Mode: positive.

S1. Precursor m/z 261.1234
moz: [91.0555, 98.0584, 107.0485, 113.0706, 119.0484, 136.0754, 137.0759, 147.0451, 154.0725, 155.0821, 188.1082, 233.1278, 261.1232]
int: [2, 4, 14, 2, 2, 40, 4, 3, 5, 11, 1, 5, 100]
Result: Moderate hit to cyclo(tyrosyl-prolyl), O=C1C(Cc2ccc(O)cc2)N=C(O)C2CCCN12; C14H16N2O3 as [M+H]+. The formula is firmer than the structure. (Organic acids and derivatives / Carboxylic acids and derivatives). Retention 1.4 min.
Peaks:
  107.0485 C7H7O+
  113.0706 C5H9N2O+
  119.0484 C8H7O+
  136.0754 C8H10NO+
  154.0725 C7H10N2O2+•
  155.0821 C7H11N2O2+
  233.1278 C13H17N2O2+
  261.1232 C14H17N2O3+ precursor

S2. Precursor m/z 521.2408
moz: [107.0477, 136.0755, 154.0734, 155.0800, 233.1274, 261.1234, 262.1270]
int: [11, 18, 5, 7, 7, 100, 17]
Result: Composition C28H33N4O6+; not identified further. Class: Carboxylic acids and derivatives. Retention 1.4 min.
Peaks:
  136.0755 C8H10NO+
  155.0800 C7H11N2O2+
  233.1274 C13H17N2O2+
  261.1234 C14H17N2O3+

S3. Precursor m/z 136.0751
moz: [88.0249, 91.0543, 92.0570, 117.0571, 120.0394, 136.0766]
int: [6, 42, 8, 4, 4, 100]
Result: Composition C8H10NO+; not identified further. Possibly formed in the source. Retention 1.5 min.
Peaks:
  91.0543 C7H7+
  117.0571 C8H7N+•
  136.0766 C8H10NO+ precursor

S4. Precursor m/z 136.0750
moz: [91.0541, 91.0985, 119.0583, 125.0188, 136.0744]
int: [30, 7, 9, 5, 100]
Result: Composition C8H10NO+; not identified further. Possibly formed in the source. Retention 1.5 min.
Peaks:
  91.0541 C7H7+
  136.0744 C8H10NO+ precursor

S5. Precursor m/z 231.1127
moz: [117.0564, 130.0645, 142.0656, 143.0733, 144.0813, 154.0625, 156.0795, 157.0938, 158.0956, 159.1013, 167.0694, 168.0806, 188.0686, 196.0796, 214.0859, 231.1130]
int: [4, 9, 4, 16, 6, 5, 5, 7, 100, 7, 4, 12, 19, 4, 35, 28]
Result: Formula C13H14N2O2, ion [M+H]+. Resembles Tetrahydroharman-3-carboxylic acid (CC1NC(C(=O)O)Cc2c1[nH]c1ccccc21) but not peak for peak; possibly an isomer. (Alkaloids and derivatives / Harmala alkaloids). Retention 1.6 min.
Peaks:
  130.0645 C9H8N+
  142.0656 C10H8N+
  143.0733 C10H9N+•
  144.0813 C10H10N+
  156.0795 C11H10N+
  158.0956 C11H12N+
  168.0806 C12H10N+
  188.0686 C11H10NO2+
  214.0859 C13H12NO2+
  231.1130 C13H15N2O2+ precursor

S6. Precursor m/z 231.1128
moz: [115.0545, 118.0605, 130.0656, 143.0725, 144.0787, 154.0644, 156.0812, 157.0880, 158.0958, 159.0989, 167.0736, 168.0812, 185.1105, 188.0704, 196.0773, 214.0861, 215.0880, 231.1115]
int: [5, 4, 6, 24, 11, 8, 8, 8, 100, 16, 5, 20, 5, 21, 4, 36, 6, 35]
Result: Tentative: Tetrahydroharman-3-carboxylic acid (C13H14N2O2, [M+H]+), CC1NC(C(=O)O)Cc2c1[nH]c1ccccc21, or a close isomer. Class: Harmala alkaloids. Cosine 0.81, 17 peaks. Retention 1.6 min.
Peaks:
  115.0545 C9H7+
  130.0656 C9H8N+
  143.0725 C10H9N+•
  154.0644 C11H8N+
  156.0812 C11H10N+
  158.0958 C11H12N+
  168.0812 C12H10N+
  188.0704 C11H10NO2+
  214.0861 C13H12NO2+
  231.1115 C13H15N2O2+ precursor

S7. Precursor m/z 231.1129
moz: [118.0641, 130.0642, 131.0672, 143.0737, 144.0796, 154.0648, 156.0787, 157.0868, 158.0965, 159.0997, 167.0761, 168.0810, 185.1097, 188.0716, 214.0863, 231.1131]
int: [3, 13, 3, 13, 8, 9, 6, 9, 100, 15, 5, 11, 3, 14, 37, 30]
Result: Formula C13H14N2O2, ion [M+H]+. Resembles Tetrahydroharman-3-carboxylic acid (CC1NC(C(=O)O)Cc2c1[nH]c1ccccc21) but not peak for peak; possibly an isomer. Class: Harmala alkaloids. Retention 1.6 min.
Peaks:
  118.0641 C8H8N+
  130.0642 C9H8N+
  143.0737 C10H9N+•
  144.0796 C10H10N+
  154.0648 C11H8N+
  158.0965 C11H12N+
  168.0810 C12H10N+
  214.0863 C13H12NO2+
  231.1131 C13H15N2O2+ precursor

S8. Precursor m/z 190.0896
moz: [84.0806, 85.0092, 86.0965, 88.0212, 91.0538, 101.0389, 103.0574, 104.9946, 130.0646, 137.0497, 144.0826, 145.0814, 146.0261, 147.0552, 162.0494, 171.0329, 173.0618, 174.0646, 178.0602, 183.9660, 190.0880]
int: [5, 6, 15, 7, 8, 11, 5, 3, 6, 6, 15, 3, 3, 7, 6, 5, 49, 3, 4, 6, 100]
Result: Likely formula C8H15NO2S ([M+H]+, ion C8H16NO2S+). Retention 1.6 min.
Peaks:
  84.0806 C5H10N+
  85.0092 C4H5S+
  86.0965 C5H12N+
  88.0212 C3H6NS+
  91.0538 C7H7+
  101.0389 C8H5+
  103.0574 C5H11S+
  144.0826 C7H14NS+
  146.0261 C5H8NO2S+
  173.0618 C8H13O2S+
  190.0880 C8H16NO2S+ precursor

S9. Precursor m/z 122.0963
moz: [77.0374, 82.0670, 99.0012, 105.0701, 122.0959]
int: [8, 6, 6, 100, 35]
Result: Composition C8H12N+; not identified further. Retention 1.7 min.
Peaks:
  77.0374 C6H5+
  105.0701 C8H9+
  122.0959 C8H12N+ precursor

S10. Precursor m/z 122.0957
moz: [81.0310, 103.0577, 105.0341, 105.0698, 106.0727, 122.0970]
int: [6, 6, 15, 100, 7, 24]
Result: Composition C8H12N+; not identified further. Class: Benzene and substituted derivatives. Retention 1.7 min.
Peaks:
  105.0698 C8H9+
  122.0970 C8H12N+ precursor

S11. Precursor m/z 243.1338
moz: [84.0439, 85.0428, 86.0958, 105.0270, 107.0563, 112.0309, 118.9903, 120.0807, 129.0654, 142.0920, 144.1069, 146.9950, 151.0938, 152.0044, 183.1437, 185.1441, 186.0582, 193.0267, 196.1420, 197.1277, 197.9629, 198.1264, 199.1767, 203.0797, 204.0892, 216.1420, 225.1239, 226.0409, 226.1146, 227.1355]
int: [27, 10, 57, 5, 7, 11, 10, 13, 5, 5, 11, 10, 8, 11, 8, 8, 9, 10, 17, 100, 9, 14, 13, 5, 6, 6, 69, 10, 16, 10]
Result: Likely formula C11H18N2O4 ([M+H]+, ion C11H19N2O4+). Class: Carboxylic acids and derivatives. Retention 1.8 min.
Peaks:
  84.0439 C4H6NO+
  86.0958 C5H12N+
  120.0807 C8H10N+
  129.0654 C5H9N2O2+
  197.1277 C10H17N2O2+
  225.1239 C11H17N2O3+
Ranked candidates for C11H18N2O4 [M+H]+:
  Pyroglutamylleucine, CC(C)CC(NC(=O)C1CCC(=O)N1)C(=O)O 20%
  PyroglutamylIsoleucine, CCC(C)C(NC(=O)C1CCC(=O)N1)C(=O)O 14%
  something else 66%

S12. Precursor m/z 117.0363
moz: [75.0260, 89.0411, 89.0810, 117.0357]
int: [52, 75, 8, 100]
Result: Likely formula C5H8OS ([M+H]+, ion C5H9OS+). Retention 1.9 min.
Peaks:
  75.0260 C3H7S+
  89.0411 C4H9S+
  117.0357 C5H9OS+ precursor
Ranked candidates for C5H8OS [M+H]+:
  3,3-dimethylthietan-2-one, CC1(C)CSC1=O 28%
  3-methylbut-3-enethioic S-acid, C=C(C)CC(=O)S 9%
  2-methyl-3-methylsulfanylprop-1-en-1-one, CSCC(C)=C=O 7%
  something else 56%

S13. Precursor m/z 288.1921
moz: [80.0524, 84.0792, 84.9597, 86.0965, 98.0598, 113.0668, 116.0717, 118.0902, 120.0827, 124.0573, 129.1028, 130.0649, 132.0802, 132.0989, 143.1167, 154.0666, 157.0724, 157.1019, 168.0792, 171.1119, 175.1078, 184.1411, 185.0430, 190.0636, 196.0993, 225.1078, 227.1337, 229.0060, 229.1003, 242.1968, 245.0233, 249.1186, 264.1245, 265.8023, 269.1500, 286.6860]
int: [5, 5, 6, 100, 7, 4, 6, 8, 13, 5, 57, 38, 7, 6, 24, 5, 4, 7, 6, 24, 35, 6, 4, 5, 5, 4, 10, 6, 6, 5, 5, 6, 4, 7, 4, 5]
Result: Likely formula C13H25N3O4 ([M+H]+, ion C13H26N3O4+). Retention 2.0 min.
Peaks:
  86.0965 C5H12N+
  98.0598 C5H8NO+
  129.1028 C6H13N2O+
  130.0649 C9H8N+
  132.0802 C9H10N+
  143.1167 C7H15N2O+
  157.1019 C12H13+
  171.1119 C8H15N2O2+
  175.1078 C7H15N2O3+
Ranked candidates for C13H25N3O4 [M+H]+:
  Gly-Val-Leu, CC(C)CC(NC(=O)C(NC(=O)CN)C(C)C)C(=O)O 10%
  Gly-Leu-Val, CC(C)CC(NC(=O)CN)C(=O)NC(C(=O)O)C(C)C 8%
  Leu-Gly-Val, CC(C)CC(N)C(=O)NCC(=O)NC(C(=O)O)C(C)C 7%
  Gly-Ile-Val, CCC(C)C(NC(=O)CN)C(=O)NC(C(=O)O)C(C)C 6%
  Gly-Val-Ile, CCC(C)C(NC(=O)C(NC(=O)CN)C(C)C)C(=O)O 5%
  something else 64%

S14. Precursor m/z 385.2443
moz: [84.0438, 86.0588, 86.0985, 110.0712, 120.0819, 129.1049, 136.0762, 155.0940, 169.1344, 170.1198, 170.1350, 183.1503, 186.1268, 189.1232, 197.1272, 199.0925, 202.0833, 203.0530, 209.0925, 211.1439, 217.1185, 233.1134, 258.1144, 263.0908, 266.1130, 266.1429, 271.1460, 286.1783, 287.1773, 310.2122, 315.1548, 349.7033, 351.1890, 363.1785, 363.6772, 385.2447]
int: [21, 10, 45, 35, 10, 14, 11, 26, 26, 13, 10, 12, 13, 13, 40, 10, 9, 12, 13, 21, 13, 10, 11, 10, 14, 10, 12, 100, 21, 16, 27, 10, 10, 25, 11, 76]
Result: Likely formula C18H32N4O5 ([M+H]+, ion C18H33N4O5+). Class: Polypeptides. Retention 2.0 min.
Peaks:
  84.0438 C4H6NO+
  86.0588 C4H8NO+
  110.0712 C5H8N3+
  136.0762 C8H10NO+
  186.1268 C13H16N+
  189.1232 C8H17N2O3+
  197.1272 C10H17N2O2+
  203.0530 C6H9N3O5+•
  209.0925 C10H13N2O3+
  211.1439 C11H19N2O2+
  217.1185 C9H17N2O4+
  233.1134 C9H17N2O5+
  266.1130 C14H18O5+•
  310.2122 C16H28N3O3+
  385.2447 C18H33N4O5+ precursor
Ranked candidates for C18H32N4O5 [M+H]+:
  CC(C)CC(NC(=O)C1CCCN1C(=O)C(N)C(C)C)C(=O)NCC(=O)O (in silico) 15%
  CCC(C)C(NC(=O)C1CCCN1C(=O)C(N)C(C)C)C(=O)NCC(=O)O (in silico) 4%
  something else 81%

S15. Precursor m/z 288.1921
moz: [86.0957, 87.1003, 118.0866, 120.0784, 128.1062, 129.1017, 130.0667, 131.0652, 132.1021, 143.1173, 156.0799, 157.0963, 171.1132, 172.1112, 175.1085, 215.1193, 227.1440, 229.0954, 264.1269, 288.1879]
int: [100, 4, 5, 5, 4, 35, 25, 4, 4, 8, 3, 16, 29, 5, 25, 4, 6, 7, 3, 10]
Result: Likely formula C13H25N3O4 ([M+H]+, ion C13H26N3O4+). Retention 2.0 min.
Peaks:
  86.0957 C5H12N+
  118.0866 C5H12NO2+
  129.1017 C6H13N2O+
  132.1021 C6H14NO2+
  143.1173 C7H15N2O+
  157.0963 C7H13N2O2+
  171.1132 C8H15N2O2+
  172.1112 C12H14N+
  175.1085 C7H15N2O3+
  288.1879 C13H26N3O4+ precursor
Ranked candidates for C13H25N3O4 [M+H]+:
  Gly-Val-Leu, CC(C)CC(NC(=O)C(NC(=O)CN)C(C)C)C(=O)O 10%
  Gly-Leu-Val, CC(C)CC(NC(=O)CN)C(=O)NC(C(=O)O)C(C)C 8%
  Leu-Gly-Val, CC(C)CC(N)C(=O)NCC(=O)NC(C(=O)O)C(C)C 7%
  Gly-Ile-Val, CCC(C)C(NC(=O)CN)C(=O)NC(C(=O)O)C(C)C 6%
  Gly-Val-Ile, CCC(C)C(NC(=O)C(NC(=O)CN)C(C)C)C(=O)O 5%
  something else 64%

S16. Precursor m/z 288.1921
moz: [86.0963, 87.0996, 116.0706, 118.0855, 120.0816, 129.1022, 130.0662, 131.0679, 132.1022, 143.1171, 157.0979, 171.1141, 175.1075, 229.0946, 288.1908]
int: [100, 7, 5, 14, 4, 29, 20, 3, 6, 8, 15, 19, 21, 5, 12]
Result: Likely formula C13H25N3O4 ([M+H]+, ion C13H26N3O4+). Retention 2.0 min.
Peaks:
  86.0963 C5H12N+
  116.0706 C5H10NO2+
  118.0855 C5H12NO2+
  129.1022 C6H13N2O+
  132.1022 C6H14NO2+
  143.1171 C7H15N2O+
  157.0979 C7H13N2O2+
  175.1075 C7H15N2O3+
  288.1908 C13H26N3O4+ precursor
Ranked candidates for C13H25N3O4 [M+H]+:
  Gly-Val-Leu, CC(C)CC(NC(=O)C(NC(=O)CN)C(C)C)C(=O)O 10%
  Gly-Leu-Val, CC(C)CC(NC(=O)CN)C(=O)NC(C(=O)O)C(C)C 8%
  Leu-Gly-Val, CC(C)CC(N)C(=O)NCC(=O)NC(C(=O)O)C(C)C 7%
  Gly-Ile-Val, CCC(C)C(NC(=O)CN)C(=O)NC(C(=O)O)C(C)C 6%
  Gly-Val-Ile, CCC(C)C(NC(=O)C(NC(=O)CN)C(C)C)C(=O)O 5%
  something else 64%

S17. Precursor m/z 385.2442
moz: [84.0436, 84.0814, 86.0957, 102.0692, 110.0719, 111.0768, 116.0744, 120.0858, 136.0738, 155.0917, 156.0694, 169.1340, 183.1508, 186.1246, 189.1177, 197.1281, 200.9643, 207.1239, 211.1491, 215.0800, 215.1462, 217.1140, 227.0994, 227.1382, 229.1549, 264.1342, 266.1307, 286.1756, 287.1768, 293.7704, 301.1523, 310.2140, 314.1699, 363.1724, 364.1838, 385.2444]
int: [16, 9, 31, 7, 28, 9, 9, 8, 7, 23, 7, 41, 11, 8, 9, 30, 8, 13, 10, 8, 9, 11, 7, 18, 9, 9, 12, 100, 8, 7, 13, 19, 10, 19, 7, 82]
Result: Likely formula C18H32N4O5 ([M+H]+, ion C18H33N4O5+). Class: Polypeptides. Retention 2.0 min.
Peaks:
  84.0436 C4H6NO+
  84.0814 C5H10N+
  86.0957 C5H12N+
  110.0719 C5H8N3+
  155.0917 C6H11N4O+
  169.1340 C9H17N2O+
  197.1281 C10H17N2O2+
  207.1239 C10H15N4O+
  211.1491 C16H19+
  227.1382 C11H19N2O3+
  229.1549 C11H21N2O3+
  286.1756 C13H24N3O4+
  314.1699 C14H24N3O5+
  385.2444 C18H33N4O5+ precursor
Ranked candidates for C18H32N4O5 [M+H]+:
  CC(C)CC(NC(=O)C1CCCN1C(=O)C(N)C(C)C)C(=O)NCC(=O)O (in silico) 15%
  CCC(C)C(NC(=O)C1CCCN1C(=O)C(N)C(C)C)C(=O)NCC(=O)O (in silico) 4%
  something else 81%

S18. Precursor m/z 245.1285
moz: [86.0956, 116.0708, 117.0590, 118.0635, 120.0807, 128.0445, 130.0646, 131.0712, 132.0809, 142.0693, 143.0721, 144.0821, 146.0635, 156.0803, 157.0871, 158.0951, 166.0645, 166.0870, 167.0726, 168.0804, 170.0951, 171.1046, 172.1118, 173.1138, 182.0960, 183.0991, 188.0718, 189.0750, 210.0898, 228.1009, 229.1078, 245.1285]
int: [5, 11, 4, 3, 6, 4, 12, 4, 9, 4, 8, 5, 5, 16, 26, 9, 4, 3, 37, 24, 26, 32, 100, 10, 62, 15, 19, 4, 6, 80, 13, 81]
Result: Composition C14H17N2O2+; not identified further. Retention 2.3 min.
Peaks:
  86.0956 C5H12N+
  116.0708 C5H10NO2+
  120.0807 C8H10N+
  130.0646 C9H8N+
  132.0809 C9H10N+
  156.0803 C11H10N+
  157.0871 C11H11N+•
  158.0951 C11H12N+
  167.0726 C12H9N+•
  168.0804 C12H10N+
  170.0951 C12H12N+
  171.1046 C12H13N+•
  172.1118 C12H14N+
  182.0960 C13H12N+
  210.0898 C14H12NO+
  228.1009 C14H14NO2+
  229.1078 C14H15NO2+•
  245.1285 C14H17N2O2+ precursor

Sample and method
Organism listed for the study: Homo sapiens
Mass spectrometer: maXis
Run details: extract: SPE, 100% methanol elution; method: C18 reverse phase, positive ESI, maXis Impact HD; setting: anaerobic; medium: reinforced clostridial medium; strain: Propionibacterium acnes HL005PA2; material: culture supernatant
Dataset: HMP cultures full set
